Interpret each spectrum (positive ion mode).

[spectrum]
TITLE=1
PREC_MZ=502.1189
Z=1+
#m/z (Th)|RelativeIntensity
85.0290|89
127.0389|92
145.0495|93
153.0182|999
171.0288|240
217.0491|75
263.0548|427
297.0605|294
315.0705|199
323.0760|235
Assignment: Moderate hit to [3,4,5-trihydroxy-6-(3,4,5-trihydroxybenzoyl)oxyoxan-2-yl]methyl 3,4,5-trihydroxybenzoate, O=C(OCC1OC(OC(=O)c2cc(O)c(O)c(O)c2)C(O)C(O)C1O)c1cc(O)c(O)c(O)c1; C20H20O14 as [M+NH4]+. The formula is firmer than the structure. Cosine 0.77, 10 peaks. RT = 3.4 min.
Fragment ions: m/z 85.0290 C4H5O2+; m/z 127.0389 C6H7O3+; m/z 145.0495 C6H9O4+; m/z 153.0182 C7H5O4+; m/z 171.0288 C7H7O5+; m/z 297.0605 C13H13O8+; m/z 315.0705 C13H15O9+

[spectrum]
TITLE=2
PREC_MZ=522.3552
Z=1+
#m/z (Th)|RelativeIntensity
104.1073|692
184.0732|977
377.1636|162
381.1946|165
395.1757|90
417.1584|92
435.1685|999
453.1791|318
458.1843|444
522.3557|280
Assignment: Level 3: LPC 18:1 | C26H52NO7P | [M+H]+. RT = 6.7 min.
Fragment ions: m/z 104.1073 C5H14NO+; m/z 184.0732 C5H15NO4P+; m/z 522.3557 C26H53NO7P+ (precursor)

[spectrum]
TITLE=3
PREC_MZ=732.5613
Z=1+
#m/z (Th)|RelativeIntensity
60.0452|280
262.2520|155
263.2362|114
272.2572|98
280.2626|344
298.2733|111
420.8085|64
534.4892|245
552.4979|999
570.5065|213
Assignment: Likely formula C40H77NO10 ([M+H]+, ion C40H78NO10+). RT = 6.9 min.
Fragment ions: m/z 60.0452 C2H6NO+; m/z 262.2520 C18H32N+; m/z 263.2362 C18H31O+; m/z 272.2572 C16H34NO2+; m/z 280.2626 C18H34NO+; m/z 298.2733 C18H36NO2+; m/z 534.4892 C34H64NO3+; m/z 552.4979 C34H66NO4+

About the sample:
Organism or sample type: Paeonia
MS platform: Orbitrap Fusion
Sample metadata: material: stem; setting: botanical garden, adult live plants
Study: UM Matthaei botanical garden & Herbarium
Keywords: Plant peptides
